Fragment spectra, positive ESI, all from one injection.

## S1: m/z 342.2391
• 118.086 | 20
• 183.149 | 875 [C10H19N2O+]
• 184.153 | 55
• 197.129 | 23
• 211.144 | 398 [C11H19N2O2+]
• 212.148 | 27
• 229.155 | 999 [C11H21N2O3+]
• 230.159 | 63
• 245.186 | 72 [C12H25N2O3+]
• 342.239 | 137 [C17H32N3O4+ precursor]
Assignment: [M+H]+ of C17H31N3O4: diprotin A, CCC(C)C(N)C(=O)N1CCCC1C(=O)NC(C(=O)O)C(C)CC, or an isomer much like it. Likely class: Carboxylic acids and derivatives. Retention time: 2.7 min.
Ranked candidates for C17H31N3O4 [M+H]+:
  diprotin A, CCC(C)C(N)C(=O)N1CCCC1C(=O)NC(C(=O)O)C(C)CC, p=19%
  Leu-Pro-Ile, CCC(C)C(NC(=O)C1CCCN1C(=O)C(N)CC(C)C)C(=O)O, p=7%
  Ile-Pro-Leu, CCC(C)C(N)C(=O)N1CCCC1C(=O)NC(CC(C)C)C(=O)O, p=6%
  Leu-Pro-Leu, CC(C)CC(N)C(=O)N1CCCC1C(=O)NC(CC(C)C)C(=O)O, p=5%
  not listed, p=63%

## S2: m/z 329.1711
• 152.071 | 256 [C8H10NO2+]
• 169.134 | 417 [C9H17N2O+]
• 183.149 | 428 [C10H19N2O+]
• 184.097 | 266 [C9H14NO3+]
• 212.092 | 315 [C10H14NO4+]
• 229.155 | 287 [C11H21N2O3+]
• 239.176 | 231 [C13H23N2O2+]
• 241.155 | 512 [C12H21N2O3+]
• 265.155 | 385 [C14H21N2O3+]
• 311.160 | 999 [C15H23N2O5+]
Assignment: Ion C15H25N2O6+, likely [M+H]+ of C15H24N2O6; structure open. Retention time: 2.7 min.

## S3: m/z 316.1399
• 132.102 | 640 [C6H14NO2+]
• 139.039 | 523 [C7H7O3+]
• 140.071 | 236 [C7H10NO2+]
• 167.034 | 300 [C8H7O4+]
• 182.118 | 235 [C10H16NO2+]
• 186.076 | 184 [C8H12NO4+]
• 228.123 | 239 [C11H18NO4+]
• 234.113 | 159 [C13H16NO3+]
• 252.123 | 999 [C13H18NO4+]
• 280.119 | 130 [C14H18NO5+]
Assignment: Ion C14H22NO7+, likely [M+H]+ of C14H21NO7; structure open. Likely class: Carboxylic acids and derivatives. Retention time: 2.7 min.

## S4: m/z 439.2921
• 126.055 | 75 [C6H8NO2+]
• 183.149 | 549 [C10H19N2O+]
• 184.153 | 32
• 211.144 | 506 [C11H19N2O2+]
• 212.148 | 36
• 229.155 | 443 [C11H21N2O3+]
• 230.158 | 32
• 326.208 | 999 [C16H28N3O4+]
• 327.211 | 107
• 439.292 | 57 [C22H39N4O5+ precursor]
Assignment: Ion C22H39N4O5+, likely [M+H]+ of C22H38N4O5; structure open. Likely class: Polypeptides. Retention time: 2.8 min.
Ranked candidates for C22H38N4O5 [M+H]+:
  CC(C)CC(N)C(=O)N1CCCC1C(=O)N1CCCC1C(=O)NC(CC(C)C)C(=O)O, p=9%
  CCC(C)C(N)C(=O)N1CCCC1C(=O)N1CCCC1C(=O)NC(CC(C)C)C(=O)O (in silico), p=7%
  CCC(C)C(NC(=O)C1CCCN1C(=O)C1CCCN1C(=O)C(N)CC(C)C)C(=O)O (in silico), p=4%
  CCC(C)C(N)C(=O)N1CCCC1C(=O)N1CCCC1C(=O)NC(C(=O)O)C(C)CC (in silico), p=4%
  not listed, p=76%

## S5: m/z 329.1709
• 120.081 | 77
• 132.102 | 61 [C6H14NO2+]
• 136.076 | 999 [C8H10NO+]
• 152.071 | 72 [C8H10NO2+]
• 166.086 | 76 [C9H12NO2+]
• 169.134 | 88 [C9H17N2O+]
• 239.176 | 113 [C13H23N2O2+]
• 241.155 | 140 [C12H21N2O3+]
• 283.165 | 62 [C14H23N2O4+]
• 311.160 | 219 [C15H23N2O5+]
Assignment: Ion C15H25N2O6+, likely [M+H]+ of C15H24N2O6; structure open. Likely class: Carboxylic acids and derivatives. Retention time: 2.8 min.

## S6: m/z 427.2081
• 114.091 | 999 [C6H12NO+]
• 166.086 | 149 [C9H12NO2+]
• 208.097 | 112 [C11H14NO3+]
• 261.160 | 181 [C15H21N2O2+]
• 263.139 | 203 [C14H19N2O3+]
• 264.143 | 64
• 265.155 | 182 [C14H21N2O3+]
• 289.155 | 64 [C16H21N2O3+]
• 307.166 | 579 [C16H23N2O4+]
• 343.166 | 276 [C19H23N2O4+]
Assignment: Ion C20H31N2O8+, likely [M+H]+ of C20H30N2O8; structure open. Retention time: 2.9 min.

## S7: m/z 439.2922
• 126.055 | 73 [C6H8NO2+]
• 183.149 | 553 [C10H19N2O+]
• 184.153 | 29
• 211.144 | 514 [C11H19N2O2+]
• 212.148 | 32
• 229.155 | 448 [C11H21N2O3+]
• 230.159 | 26
• 326.208 | 999 [C16H28N3O4+]
• 327.211 | 100
• 439.292 | 60 [C22H39N4O5+ precursor]
Assignment: Ion C22H39N4O5+, likely [M+H]+ of C22H38N4O5; structure open. Likely class: Polypeptides. Retention time: 2.9 min.
Ranked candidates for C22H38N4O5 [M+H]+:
  CC(C)CC(N)C(=O)N1CCCC1C(=O)N1CCCC1C(=O)NC(CC(C)C)C(=O)O, p=9%
  CCC(C)C(N)C(=O)N1CCCC1C(=O)N1CCCC1C(=O)NC(CC(C)C)C(=O)O (in silico), p=7%
  CCC(C)C(NC(=O)C1CCCN1C(=O)C1CCCN1C(=O)C(N)CC(C)C)C(=O)O (in silico), p=4%
  CCC(C)C(N)C(=O)N1CCCC1C(=O)N1CCCC1C(=O)NC(C(=O)O)C(C)CC (in silico), p=4%
  not listed, p=76%

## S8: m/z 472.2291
• 184.097 | 81 [C9H14NO3+]
• 212.092 | 554 [C10H14NO4+]
• 226.071 | 167 [C10H12NO5+]
• 229.155 | 340 [C11H21N2O3+]
• 244.082 | 113 [C10H14NO6+]
• 314.219 | 128
• 325.176 | 999 [C16H25N2O5+]
• 326.180 | 116
• 427.303 | 159
• 428.307 | 83
Assignment: Ion C21H34N3O9+, likely [M+H]+ of C21H33N3O9; structure open. Retention time: 2.9 min.

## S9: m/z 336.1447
• 103.039 | 161 [C4H7O3+]
• 120.081 | 999
• 166.087 | 80 [C9H12NO2+]
• 177.102 | 198
• 189.076 | 99 [C8H13O5+]
• 216.102 | 695 [C13H14NO2+]
• 222.113 | 137 [C12H16NO3+]
• 244.097 | 170 [C14H14NO3+]
• 262.108 | 72 [C14H16NO4+]
• 336.145 | 452 [C17H22NO6+ precursor]
Assignment: Composition C17H22NO6+; not identified further. Retention time: 2.9 min.

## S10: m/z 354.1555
• 103.039 | 93 [C4H7O3+]
• 115.039 | 56 [C5H7O3+]
• 120.081 | 999
• 189.076 | 103 [C8H13O5+]
• 216.102 | 358 [C13H14NO2+]
• 222.113 | 101 [C12H16NO3+]
• 234.113 | 122 [C13H16NO3+]
• 244.097 | 121 [C14H14NO3+]
• 318.134 | 42 [C17H20NO5+]
• 336.145 | 440 [C17H22NO6+]
Assignment: Ion C17H24NO7+, likely [M+H]+ of C17H23NO7; structure open. Likely class: Carboxylic acids and derivatives. Retention time: 2.9 min.

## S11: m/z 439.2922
• 126.055 | 74 [C6H8NO2+]
• 183.149 | 538 [C10H19N2O+]
• 184.153 | 31
• 211.144 | 490 [C11H19N2O2+]
• 212.148 | 34
• 229.155 | 430 [C11H21N2O3+]
• 326.122 | 123
• 326.208 | 999 [C16H28N3O4+]
• 327.211 | 108
• 439.291 | 65 [C22H39N4O5+ precursor]
Assignment: Ion C22H39N4O5+, likely [M+H]+ of C22H38N4O5; structure open. Likely class: Polypeptides. Retention time: 3.0 min.
Ranked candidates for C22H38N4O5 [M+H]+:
  CC(C)CC(N)C(=O)N1CCCC1C(=O)N1CCCC1C(=O)NC(CC(C)C)C(=O)O, p=9%
  CCC(C)C(N)C(=O)N1CCCC1C(=O)N1CCCC1C(=O)NC(CC(C)C)C(=O)O (in silico), p=7%
  CCC(C)C(NC(=O)C1CCCN1C(=O)C1CCCN1C(=O)C(N)CC(C)C)C(=O)O (in silico), p=4%
  CCC(C)C(N)C(=O)N1CCCC1C(=O)N1CCCC1C(=O)NC(C(=O)O)C(C)CC (in silico), p=4%
  not listed, p=76%

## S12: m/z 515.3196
• 110.071 | 45 [C5H8N3+]
• 120.081 | 35
• 129.102 | 35
• 175.119 | 217 [C6H15N4O2+]
• 228.124 | 53
• 229.155 | 41 [C11H21N2O3+]
• 271.177 | 96 [C12H23N4O3+]
• 401.288 | 270 [C18H37N6O4+]
• 402.236 | 36 [C17H32N5O6+]
• 515.319 | 999 [C23H43N6O7+ precursor]
Assignment: Ion C23H43N6O7+, likely [M+H]+ of C23H42N6O7; structure open. Retention time: 3.0 min.

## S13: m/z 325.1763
• 120.081 | 57
• 130.065 | 38 [C9H8N+]
• 138.091 | 280 [C8H12NO+]
• 166.086 | 235 [C9H12NO2+]
• 184.097 | 209 [C9H14NO3+]
• 194.081 | 65 [C10H12NO3+]
• 212.092 | 379 [C10H14NO4+]
• 262.108 | 51 [C14H16NO4+]
• 279.171 | 59 [C15H23N2O3+]
• 325.176 | 999 [C16H25N2O5+ precursor]
Assignment: Tentative composition C16H25N2O5+. Retention time: 3.0 min.

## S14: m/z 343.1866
• 115.039 | 42 [C5H7O3+]
• 138.091 | 38
• 183.149 | 97 [C10H19N2O+]
• 184.097 | 744 [C9H14NO3+]
• 185.100 | 41
• 212.092 | 999 [C10H14NO4+]
• 213.095 | 65
• 229.155 | 54 [C11H21N2O3+]
• 325.176 | 590 [C16H25N2O5+]
• 326.179 | 64
Assignment: Composition C16H27N2O6+; not identified further. Retention time: 3.0 min.

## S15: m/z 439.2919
• 116.071 | 37
• 126.055 | 30
• 183.149 | 346 [C10H19N2O+]
• 211.144 | 280 [C11H19N2O2+]
• 229.155 | 999 [C11H21N2O3+]
• 230.159 | 67
• 326.121 | 442
• 326.208 | 412 [C16H28N3O4+]
• 327.125 | 42
• 327.211 | 44
Assignment: Ion C22H39N4O5+, likely [M+H]+ of C22H38N4O5; structure open. Likely class: Polypeptides. Retention time: 3.1 min.
Ranked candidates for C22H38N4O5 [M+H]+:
  CC(C)CC(N)C(=O)N1CCCC1C(=O)N1CCCC1C(=O)NC(CC(C)C)C(=O)O, p=9%
  CCC(C)C(N)C(=O)N1CCCC1C(=O)N1CCCC1C(=O)NC(CC(C)C)C(=O)O (in silico), p=7%
  CCC(C)C(NC(=O)C1CCCN1C(=O)C1CCCN1C(=O)C(N)CC(C)C)C(=O)O (in silico), p=4%
  CCC(C)C(N)C(=O)N1CCCC1C(=O)N1CCCC1C(=O)NC(C(=O)O)C(C)CC (in silico), p=4%
  not listed, p=76%

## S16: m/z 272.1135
• 113.023 | 104 [C5H5O3+]
• 132.102 | 84 [C6H14NO2+]
• 158.045 | 184 [C6H8NO4+]
• 162.092 | 50 [C10H12NO+]
• 180.102 | 252 [C10H14NO2+]
• 182.118 | 79 [C10H16NO2+]
• 208.097 | 246 [C11H14NO3+]
• 226.108 | 999 [C11H16NO4+]
• 227.111 | 53
• 272.113 | 56 [C12H18NO6+ precursor]
Assignment: Ion C12H18NO6+, likely [M+H]+ of C12H17NO6; structure open. Retention time: 3.1 min.

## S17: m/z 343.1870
• 115.039 | 49 [C5H7O3+]
• 183.149 | 108 [C10H19N2O+]
• 184.097 | 845 [C9H14NO3+]
• 185.100 | 48
• 211.144 | 41 [C11H19N2O2+]
• 212.092 | 999 [C10H14NO4+]
• 213.095 | 63
• 229.155 | 49 [C11H21N2O3+]
• 325.176 | 628 [C16H25N2O5+]
• 326.180 | 68
Assignment: Composition C16H27N2O6+; not identified further. Retention time: 3.1 min.

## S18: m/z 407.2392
• 120.081 | 48
• 128.107 | 999 [C7H14NO+]
• 174.113 | 83 [C8H16NO3+]
• 210.113 | 40 [C11H16NO3+]
• 241.191 | 135 [C13H25N2O2+]
• 245.186 | 197 [C12H25N2O3+]
• 269.186 | 53 [C14H25N2O3+]
• 287.197 | 772 [C14H27N2O4+]
• 288.200 | 55
• 323.197 | 229 [C17H27N2O4+]
Assignment: Ion C18H35N2O8+, likely [M+H]+ of C18H34N2O8; structure open. Retention time: 3.2 min.

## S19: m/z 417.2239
• 116.071 | 122 [C5H10NO2+]
• 171.065 | 80 [C8H11O4+]
• 189.076 | 665 [C8H13O5+]
• 212.092 | 129 [C10H14NO4+]
• 240.123 | 104 [C12H18NO4+]
• 256.155 | 75 [C13H22NO4+]
• 286.129 | 296 [C13H20NO6+]
• 325.176 | 999 [C16H25N2O5+]
• 326.180 | 115
• 399.213 | 269 [C19H31N2O7+]
Assignment: Ion C19H33N2O8+, likely [M+H]+ of C19H32N2O8; structure open. Retention time: 3.2 min.

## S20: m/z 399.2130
• 120.081 | 622
• 132.102 | 587 [C6H14NO2+]
• 171.065 | 527 [C8H11O4+]
• 207.113 | 585 [C11H15N2O2+]
• 211.108 | 948 [C10H15N2O3+]
• 212.092 | 642 [C10H14NO4+]
• 240.124 | 711 [C12H18NO4+]
• 325.176 | 811 [C16H25N2O5+]
• 336.145 | 579 [C17H22NO6+]
• 399.214 | 999 [C19H31N2O7+ precursor]
Assignment: Tentative composition C19H31N2O7+. Retention time: 3.2 min.

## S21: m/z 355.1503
• 120.081 | 23
• 132.102 | 31
• 166.086 | 208 [C9H12NO2+]
• 197.129 | 25
• 210.076 | 999 [C10H12NO4+]
• 211.080 | 53
• 265.155 | 43 [C14H21N2O3+]
• 309.145 | 107 [C15H21N2O5+]
• 311.160 | 151 [C15H23N2O5+]
• 355.150 | 29 [C16H23N2O7+ precursor]
Assignment: Ion C16H23N2O7+, likely [M+H]+ of C16H22N2O7; structure open. Likely class: Carboxylic acids and derivatives. Retention time: 3.2 min.

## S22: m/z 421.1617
• 120.081 | 611
• 146.097 | 200 [C10H12N+]
• 166.087 | 194 [C9H12NO2+]
• 256.082 | 186 [C11H14NO6+]
• 261.124 | 347 [C14H17N2O3+]
• 285.124 | 636 [C16H17N2O3+]
• 307.129 | 999 [C15H19N2O5+]
• 311.139 | 183 [C18H19N2O3+]
• 357.145 | 357 [C19H21N2O5+]
• 403.150 | 197 [C20H23N2O7+]
Assignment: Ion C20H25N2O8+, likely [M+H]+ of C20H24N2O8; structure open. Likely class: Carboxylic acids and derivatives. Retention time: 3.3 min.

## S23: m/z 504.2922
• 112.076 | 858 [C6H10NO+]
• 183.149 | 431 [C10H19N2O+]
• 211.144 | 660 [C11H19N2O2+]
• 225.160 | 999 [C12H21N2O2+]
• 235.144 | 392 [C13H19N2O2+]
• 253.155 | 619 [C13H21N2O3+]
• 342.239 | 742 [C17H32N3O4+]
• 384.250 | 637 [C19H34N3O5+]
• 420.250 | 628 [C22H34N3O5+]
• 468.271 | 906 [C23H38N3O7+]
Assignment: Ion C23H42N3O9+, likely [M+H]+ of C23H41N3O9; structure open. Retention time: 3.3 min.

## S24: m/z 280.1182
• 115.039 | 124 [C5H7O3+]
• 120.081 | 999
• 121.084 | 53
• 131.049 | 48 [C9H7O+]
• 166.086 | 407 [C9H12NO2+]
• 216.102 | 941 [C13H14NO2+]
• 217.106 | 59
• 234.113 | 52 [C13H16NO3+]
• 244.097 | 146 [C14H14NO3+]
• 262.108 | 166 [C14H16NO4+]
Assignment: Ion C14H18NO5+, likely [M+H]+ of C14H17NO5; structure open. Likely class: Carboxylic acids and derivatives. Retention time: 3.3 min.
Ranked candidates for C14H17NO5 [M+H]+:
  5-[[(1S)-1-carboxy-2-phenylethyl]amino]-5-oxopentanoic acid, O=C(O)CCCC(=O)NC(Cc1ccccc1)C(=O)O, p=14%
  CC(CC(=O)NC(Cc1ccccc1)C(=O)O)C(=O)O (in silico), p=4%
  CC(CC(=O)O)C(=O)NC(Cc1ccccc1)C(=O)O (in silico), p=4%
  not listed, p=78%

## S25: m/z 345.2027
• 115.039 | 85 [C5H7O3+]
• 132.102 | 153 [C6H14NO2+]
• 158.097 | 110 [C11H12N+]
• 168.102 | 82 [C9H14NO2+]
• 182.118 | 94 [C10H16NO2+]
• 186.113 | 811 [C9H16NO3+]
• 200.128 | 999 [C10H18NO3+]
• 214.108 | 201 [C10H16NO4+]
• 228.123 | 163 [C11H18NO4+]
• 327.098 | 162
Assignment: Ion C16H29N2O6+, likely [M+H]+ of C16H28N2O6; structure open. Likely class: Carboxylic acids and derivatives. Retention time: 3.4 min.

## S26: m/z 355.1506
• 166.087 | 200 [C9H12NO2+]
• 210.076 | 999 [C10H12NO4+]
• 211.080 | 55
• 265.155 | 48 [C14H21N2O3+]
• 309.145 | 120 [C15H21N2O5+]
• 311.161 | 134 [C15H23N2O5+]
• 355.151 | 21 [C16H23N2O7+ precursor]
Assignment: Ion C16H23N2O7+, likely [M+H]+ of C16H22N2O7; structure open. Likely class: Carboxylic acids and derivatives. Retention time: 3.4 min.

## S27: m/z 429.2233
• 269.150 | 106 [C13H21N2O4+]
• 269.186 | 174 [C14H25N2O3+]
• 281.150 | 155 [C14H21N2O4+]
• 282.134 | 283 [C14H20NO5+]
• 299.161 | 940 [C14H23N2O5+]
• 345.166 | 999 [C15H25N2O7+]
• 346.170 | 114
• 365.208 | 195 [C19H29N2O5+]
• 383.218 | 528 [C19H31N2O6+]
• 429.223 | 99 [C20H33N2O8+ precursor]
Assignment: Ion C20H33N2O8+, likely [M+H]+ of C20H32N2O8; structure open. Retention time: 3.4 min.

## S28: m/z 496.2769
• 110.071 | 999 [C5H8N3+]
• 156.077 | 105 [C6H10N3O2+]
• 215.139 | 87 [C10H19N2O3+]
• 251.151 | 369 [C12H19N4O2+]
• 269.161 | 892 [C12H21N4O3+]
• 347.172 | 101 [C17H23N4O4+]
• 365.183 | 492 [C17H25N4O5+]
• 382.245 | 100 [C18H32N5O4+]
• 478.267 | 108 [C23H36N5O6+]
• 496.277 | 366 [C23H38N5O7+ precursor]
Assignment: Ion C23H38N5O7+, likely [M+H]+ of C23H37N5O7; structure open. Likely class: Carboxylic acids and derivatives. Retention time: 3.4 min.

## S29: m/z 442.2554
• 120.081 | 61
• 162.092 | 127 [C10H12NO+]
• 184.097 | 139 [C9H14NO3+]
• 212.092 | 999 [C10H14NO4+]
• 213.096 | 72
• 229.155 | 91 [C11H21N2O3+]
• 311.161 | 135 [C15H23N2O5+]
• 321.182 | 64 [C17H25N2O4+]
• 325.176 | 732 [C16H25N2O5+]
• 326.180 | 72
Assignment: Ion C21H36N3O7+, likely [M+H]+ of C21H35N3O7; structure open. Likely class: Carboxylic acids and derivatives. Retention time: 3.5 min.

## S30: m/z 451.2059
• 167.154 | 999 [C10H19N2+]
• 189.076 | 444 [C8H13O5+]
• 195.149 | 715 [C11H19N2O+]
• 223.144 | 806 [C12H19N2O2+]
• 240.123 | 145 [C12H18NO4+]
• 241.155 | 310 [C12H21N2O3+]
• 286.129 | 191 [C13H20NO6+]
• 359.161 | 858 [C19H23N2O5+]
• 360.164 | 122
• 433.197 | 210 [C22H29N2O7+]
Assignment: Ion C22H31N2O8+, likely [M+H]+ of C22H30N2O8; structure open. Likely class: Carboxylic acids and derivatives. Retention time: 3.5 min.

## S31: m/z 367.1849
• 140.068 | 30 [C5H11NNaO2+]
• 154.084 | 45 [C6H13NNaO2+]
• 236.090 | 20 [C10H15NNaO4+]
• 253.153 | 446 [C11H22N2NaO3+]
• 254.100 | 278 [C10H17NNaO5+]
• 254.156 | 30
• 255.104 | 18
• 268.116 | 194 [C11H19NNaO5+]
• 269.120 | 13
• 367.185 | 999 [C16H28N2NaO6+ precursor]
Assignment: Ion C16H28N2NaO6+, likely [M+Na]+ of C16H28N2O6; structure open. Likely class: Carboxylic acids and derivatives. Retention time: 3.5 min.
Ranked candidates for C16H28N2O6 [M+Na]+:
  CC(C)CC(NC(=O)CCCC(=O)O)C(=O)NC(C(=O)O)C(C)C (in silico), p=7%
  CC(C)CC(NC(=O)C(NC(=O)CCCC(=O)O)C(C)C)C(=O)O (in silico), p=3%
  not listed, p=90%

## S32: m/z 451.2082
• 171.065 | 106 [C8H11O4+]
• 189.076 | 554 [C8H13O5+]
• 212.092 | 108 [C10H14NO4+]
• 240.123 | 145 [C12H18NO4+]
• 259.156 | 134
• 286.129 | 242 [C13H20NO6+]
• 305.161 | 87
• 359.161 | 999 [C19H23N2O5+]
• 360.164 | 126
• 433.198 | 243 [C22H29N2O7+]
Assignment: Ion C22H31N2O8+, likely [M+H]+ of C22H30N2O8; structure open. Likely class: Carboxylic acids and derivatives. Retention time: 3.5 min.

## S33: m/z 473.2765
• 183.149 | 23
• 217.134 | 170 [C13H17N2O+]
• 229.155 | 999 [C11H21N2O3+]
• 230.159 | 53
• 245.129 | 85 [C14H17N2O2+]
• 326.121 | 72
• 376.223 | 28
Assignment: Ion C25H37N4O5+, likely [M+H]+ of C25H36N4O5; structure open. Likely class: Polypeptides. Retention time: 3.5 min.
Ranked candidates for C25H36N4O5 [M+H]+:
  CCC(C)C(NC(=O)C1CCCN1C(=O)C(Cc1ccccc1)NC(=O)C1CCCN1)C(=O)O (in silico), p=19%
  CC(C)CC(NC(=O)C1CCCN1C(=O)C(Cc1ccccc1)NC(=O)C1CCCN1)C(=O)O (in silico), p=3%
  not listed, p=78%

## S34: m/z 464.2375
• 237.121 | 53 [C10H18N2NaO3+]
• 251.137 | 68 [C11H20N2NaO3+]
• 254.103 | 80 [C12H16NO5+]
• 255.171 | 45 [C13H23N2O3+]
• 282.098 | 51 [C13H16NO6+]
• 350.206 | 456 [C16H29N3NaO4+]
• 351.153 | 82 [C15H24N2NaO6+]
• 351.209 | 46
• 365.169 | 213 [C16H26N2NaO6+]
• 464.237 | 999 [C21H35N3NaO7+ precursor]
Assignment: Ion C21H35N3NaO7+, likely [M+Na]+ of C21H35N3O7; structure open. Likely class: Carboxylic acids and derivatives. Retention time: 3.5 min.

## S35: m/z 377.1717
• 116.071 | 147 [C5H10NO2+]
• 120.081 | 250
• 166.087 | 93 [C9H12NO2+]
• 184.097 | 527 [C9H14NO3+]
• 212.092 | 999 [C10H14NO4+]
• 213.095 | 60
• 216.102 | 160 [C13H14NO2+]
• 229.155 | 71 [C11H21N2O3+]
• 262.108 | 117 [C14H16NO4+]
• 359.161 | 380 [C19H23N2O5+]
Assignment: Ion C19H25N2O6+, likely [M+H]+ of C19H24N2O6; structure open. Retention time: 3.5 min.

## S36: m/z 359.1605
• 120.081 | 117
• 132.102 | 85 [C6H14NO2+]
• 138.091 | 418 [C8H12NO+]
• 144.066 | 73 [C6H10NO3+]
• 166.086 | 275 [C9H12NO2+]
• 184.097 | 211 [C9H14NO3+]
• 194.081 | 110 [C10H12NO3+]
• 212.092 | 300 [C10H14NO4+]
• 213.095 | 79
• 359.161 | 999 [C19H23N2O5+ precursor]
Assignment: Composition C19H23N2O5+; not identified further. Retention time: 3.6 min.

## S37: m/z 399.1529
• 138.053 | 29
• 188.068 | 133 [C9H11NNaO2+]
• 252.085 | 72 [C10H15NNaO5+]
• 285.121 | 999 [C14H18N2NaO3+]
• 286.125 | 86
• 399.153 | 253 [C19H24N2NaO6+ precursor]
Assignment: Ion C19H24N2NaO6+, likely [M+Na]+ of C19H24N2O6; structure open. Retention time: 3.7 min.

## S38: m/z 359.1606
• 120.081 | 136
• 132.102 | 111 [C6H14NO2+]
• 138.091 | 364 [C8H12NO+]
• 166.087 | 273 [C9H12NO2+]
• 184.097 | 211 [C9H14NO3+]
• 194.081 | 92 [C10H12NO3+]
• 200.128 | 700 [C10H18NO3+]
• 212.092 | 306 [C10H14NO4+]
• 228.123 | 102 [C11H18NO4+]
• 359.161 | 999 [C19H23N2O5+ precursor]
Assignment: Tentative composition C19H23N2O5+. Retention time: 3.7 min.

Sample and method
Organism: Methylibium sp. YR605
Acquired on: Q Exactive
Study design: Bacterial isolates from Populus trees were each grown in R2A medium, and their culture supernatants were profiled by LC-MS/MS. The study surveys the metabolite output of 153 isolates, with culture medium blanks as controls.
Sample metadata: method: C18 reverse phase, positive mode, Q Exactive; material: culture supernatant; medium: R2A; extract: methanol-water (1:1); strain: Methylibium sp. YR605
Data set: Populus trees 153 microbial isolates
